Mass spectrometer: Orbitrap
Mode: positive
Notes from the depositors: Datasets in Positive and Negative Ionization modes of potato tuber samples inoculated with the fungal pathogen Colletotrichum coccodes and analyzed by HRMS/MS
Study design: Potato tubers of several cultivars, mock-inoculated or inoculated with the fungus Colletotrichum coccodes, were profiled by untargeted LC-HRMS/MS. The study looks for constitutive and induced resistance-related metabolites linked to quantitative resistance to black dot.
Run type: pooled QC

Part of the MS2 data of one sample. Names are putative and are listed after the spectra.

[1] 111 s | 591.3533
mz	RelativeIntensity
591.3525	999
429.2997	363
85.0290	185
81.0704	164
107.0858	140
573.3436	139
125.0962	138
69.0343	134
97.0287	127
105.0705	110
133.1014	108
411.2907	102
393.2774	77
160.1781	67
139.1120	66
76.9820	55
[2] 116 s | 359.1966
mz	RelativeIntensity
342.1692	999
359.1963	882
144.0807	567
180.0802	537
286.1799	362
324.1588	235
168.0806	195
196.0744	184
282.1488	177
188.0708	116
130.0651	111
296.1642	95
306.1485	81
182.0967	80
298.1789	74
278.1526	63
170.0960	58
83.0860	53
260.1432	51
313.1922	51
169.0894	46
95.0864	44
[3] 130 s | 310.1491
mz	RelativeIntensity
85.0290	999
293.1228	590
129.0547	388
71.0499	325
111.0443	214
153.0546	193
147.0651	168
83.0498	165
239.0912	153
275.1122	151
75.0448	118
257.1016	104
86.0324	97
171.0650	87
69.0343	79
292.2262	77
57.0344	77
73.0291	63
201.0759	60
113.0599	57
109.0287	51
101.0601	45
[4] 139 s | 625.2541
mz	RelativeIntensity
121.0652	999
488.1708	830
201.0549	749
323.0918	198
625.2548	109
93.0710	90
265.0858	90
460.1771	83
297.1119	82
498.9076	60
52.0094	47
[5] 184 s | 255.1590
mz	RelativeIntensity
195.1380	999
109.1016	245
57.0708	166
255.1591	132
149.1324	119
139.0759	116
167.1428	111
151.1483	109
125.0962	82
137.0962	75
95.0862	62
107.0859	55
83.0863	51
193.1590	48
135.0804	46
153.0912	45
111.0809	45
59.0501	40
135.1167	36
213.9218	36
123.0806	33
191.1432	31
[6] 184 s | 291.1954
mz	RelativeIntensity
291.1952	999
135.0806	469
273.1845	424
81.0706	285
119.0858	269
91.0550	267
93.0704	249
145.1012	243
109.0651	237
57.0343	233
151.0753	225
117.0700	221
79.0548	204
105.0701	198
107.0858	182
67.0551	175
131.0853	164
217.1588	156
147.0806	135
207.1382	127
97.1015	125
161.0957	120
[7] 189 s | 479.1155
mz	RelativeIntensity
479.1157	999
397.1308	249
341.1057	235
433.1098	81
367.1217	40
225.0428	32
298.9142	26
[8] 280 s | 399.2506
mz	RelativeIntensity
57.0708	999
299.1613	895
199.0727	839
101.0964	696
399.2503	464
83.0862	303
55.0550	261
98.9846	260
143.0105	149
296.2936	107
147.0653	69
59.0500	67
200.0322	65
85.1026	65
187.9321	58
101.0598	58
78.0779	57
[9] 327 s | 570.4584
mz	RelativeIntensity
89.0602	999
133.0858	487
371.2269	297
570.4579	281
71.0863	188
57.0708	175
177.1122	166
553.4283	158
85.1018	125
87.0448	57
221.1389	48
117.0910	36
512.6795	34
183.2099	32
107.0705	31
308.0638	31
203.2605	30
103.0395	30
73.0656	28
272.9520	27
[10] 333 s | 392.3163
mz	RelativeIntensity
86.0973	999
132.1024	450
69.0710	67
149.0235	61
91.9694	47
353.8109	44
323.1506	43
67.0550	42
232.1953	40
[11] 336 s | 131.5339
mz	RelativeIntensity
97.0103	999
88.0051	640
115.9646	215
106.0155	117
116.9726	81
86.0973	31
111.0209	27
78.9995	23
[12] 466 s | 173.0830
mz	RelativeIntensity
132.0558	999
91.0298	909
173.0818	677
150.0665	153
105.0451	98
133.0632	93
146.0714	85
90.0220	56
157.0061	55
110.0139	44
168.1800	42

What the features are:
1 (591.3533): Composition C33H51O9+; not identified further.
Annotated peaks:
- 591.3525 C33H51O9+ (precursor)
- 573.3436 C33H49O8+ loss of H2O
- 429.2997 C27H41O4+
- 411.2907 C27H39O3+
- 139.1120 C9H15O+
- 133.1014 C10H13+
- 125.0962 C8H13O+
- 107.0858 C8H11+
- 105.0705 C8H9+
- 97.0287 C5H5O2+
- 85.0290 C4H5O2+
- 81.0704 C6H9+
- 69.0343 C4H5O+
2 (359.1966): Ion C20H27N2O4+, likely [M+H]+ of C20H26N2O4; structure open.
Annotated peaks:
- 359.1963 C20H27N2O4+ (precursor)
- 342.1692 C20H24NO4+ loss of NH3
- 324.1588 C20H22NO3+ loss of H2O + NH3
- 313.1922 C19H25N2O2+ loss of CH2O2
- 306.1485 C20H20NO2+ loss of 2 H2O + NH3
- 296.1642 C19H22NO2+ loss of CH5NO2
- 286.1799 C18H24NO2+ loss of C2H3NO2
- 282.1488 C18H20NO2+ loss of C2H7NO2
- 260.1432 C19H18N+ loss of CH9NO4
- 188.0708 C11H10NO2+
- 182.0967 C13H12N+
- 180.0802 C13H10N+
- 170.0960 C12H12N+
- 168.0806 C12H10N+
- 144.0807 C10H10N+
- 130.0651 C9H8N+
- 95.0864 C7H11+
- 83.0860 C6H11+
Structure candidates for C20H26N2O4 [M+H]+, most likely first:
- 15% O=C(O)CCCCCCCC1NC(C(=O)O)Cc2c1[nH]c1ccccc21 (in silico)
- 85% not listed
3 (310.1491): Tentative composition C12H24NO8+. Another ion of the same compound would help confirm this.
Annotated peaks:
- 293.1228 C12H21O8+ loss of NH3
- 275.1122 C12H19O7+ loss of H2O + NH3
- 257.1016 C12H17O6+ loss of 2 H2O + NH3
- 239.0912 C12H15O5+ loss of H9NO3
- 201.0759 C9H13O5+
- 153.0546 C8H9O3+
- 147.0651 C6H11O4+
- 129.0547 C6H9O3+
- 113.0599 C6H9O2+
- 111.0443 C6H7O2+
- 109.0287 C6H5O2+
- 101.0601 C5H9O2+
- 85.0290 C4H5O2+
- 83.0498 C5H7O+
- 75.0448 C3H7O2+
- 73.0291 C3H5O2+
- 71.0499 C4H7O+
- 69.0343 C4H5O+
- 57.0344 C3H5O+
4 (625.2541): Ion C36H37N2O8+, likely [M+H]+ of C36H36N2O8; structure open.
Annotated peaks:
- 625.2548 C36H37N2O8+ (precursor)
- 488.1708 C28H26NO7+
- 460.1771 C27H26NO6+
- 323.0918 C19H15O5+
- 297.1119 C18H17O4+
- 265.0858 C17H13O3+
- 201.0549 C12H9O3+
- 121.0652 C8H9O+
- 93.0710 C7H9+
Structure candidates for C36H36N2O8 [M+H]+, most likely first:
- 10% Cannabisin D, COc1cc(C2c3cc(O)c(OC)cc3C=C(C(=O)NCCc3ccc(O)cc3)C2C(=O)NCCc2ccc(O)cc2)ccc1O
- 9% Grossamide or its isomer, COc1cc(C2Oc3c(OC)cc(C=CC(=O)NCCc4ccc(O)cc4)cc3C2C(=O)NCCc2ccc(O)cc2)ccc1O
- 5% Heliotropamide, COc1cc(C=C2C(=O)N(CCc3ccc(O)cc3)C(c3ccc(O)c(OC)c3)C2C(=O)NCCc2ccc(O)cc2)ccc1O
- 5% COc1cc(C=C(C(=O)NCCc2ccc(O)cc2)C(=Cc2ccc(O)c(OC)c2)C(=O)NCCc2ccc(O)cc2)ccc1O
- 5% COc1cc(C2c3cc(O)c(OC)cc3C(=CC(=O)NCCc3ccc(O)cc3)C2C(=O)NCCc2ccc(O)cc2)ccc1O
- 66% not listed
5 (255.1590): Ion C14H23O4+, likely [M+H]+ of C14H22O4; structure open.
Annotated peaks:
- 255.1591 C14H23O4+ (precursor)
- 195.1380 C12H19O2+ loss of C2H4O2
- 193.1590 C13H21O+ loss of CH2O3
- 167.1428 C11H19O+ loss of C3H4O3
- 153.0912 C9H13O2+
- 151.1483 C11H19+
- 149.1324 C11H17+
- 139.0759 C8H11O2+
- 137.0962 C9H13O+
- 135.0804 C9H11O+
- 125.0962 C8H13O+
- 111.0809 C7H11O+
- 109.1016 C8H13+
- 107.0859 C8H11+
- 95.0862 C7H11+
- 83.0863 C6H11+
- 57.0708 C4H9+
6 (291.1954): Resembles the [M+H-H2O]+ spectrum of FA 18:3;O (m/z 277.2162); the precursor differs by +O -H2. Ion formula C18H27O3+. The formula is firmer than the structure.
Annotated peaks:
- 291.1952 C18H27O3+ (precursor)
- 273.1845 C18H25O2+ loss of H2O
- 161.0957 C11H13O+
- 151.0753 C9H11O2+
- 147.0806 C10H11O+
- 145.1012 C11H13+
- 135.0806 C9H11O+
- 131.0853 C10H11+
- 119.0858 C9H11+
- 117.0700 C9H9+
- 109.0651 C7H9O+
- 107.0858 C8H11+
- 105.0701 C8H9+
- 97.1015 C7H13+
- 93.0704 C7H9+
- 91.0550 C7H7+
- 81.0706 C6H9+
- 79.0548 C6H7+
- 67.0551 C5H7+
7 (479.1155): Unassigned.
8 (399.2506): Composition C18H40O7P+; not identified further. Likely class: Organic phosphoric acids and derivatives. (p = 1.00).
Annotated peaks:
- 399.2503 C18H40O7P+ (precursor)
- 299.1613 C12H28O6P+
- 199.0727 C6H16O5P+
- 147.0653 C6H11O4+
- 143.0105 C2H8O5P+
- 101.0964 C6H13O+
- 101.0598 C5H9O2+
- 98.9846 H4O4P+
- 83.0862 C6H11+
- 59.0500 C3H7O+
- 57.0708 C4H9+
- 55.0550 C4H7+
9 (570.4584): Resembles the [M+NH4]+ spectrum of Polidocanol (CCCCCCCCCCCCOCCOCCOCCOCCOCCOCCOCCOCCOCCO, m/z 600.4681); the precursor differs by -CH2O. Ion C29H64NO9+, neutral C29H60O9. Treat the relationship as a lead only.
Annotated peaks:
- 570.4579 C29H64NO9+ (precursor)
- 221.1389 C10H21O5+
- 177.1122 C8H17O4+
- 133.0858 C6H13O3+
- 117.0910 C6H13O2+
- 107.0705 C4H11O3+
- 89.0602 C4H9O2+
- 87.0448 C4H7O2+
- 85.1018 C6H13+
- 73.0656 C4H9O+
- 71.0863 C5H11+
- 57.0708 C4H9+
10 (392.3163): Ion C24H42NO3+, likely [M+H]+ of C24H41NO3; structure open.
Annotated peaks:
- 149.0235 C8H5O3+
- 132.1024 C6H14NO2+
- 86.0973 C5H12N+
- 67.0550 C5H7+
11 (131.5339): Unknown.
12 (173.0830): Composition C9H9N4+; not identified further. (p = 0.96).
Annotated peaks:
- 173.0818 C9H9N4+ (precursor)
- 146.0714 C8H8N3+ loss of HCN
- 132.0558 C7H6N3+ loss of C2H3N
- 105.0451 C6H5N2+ loss of C3H4N2
- 91.0298 C5H3N2+ loss of C4H6N2
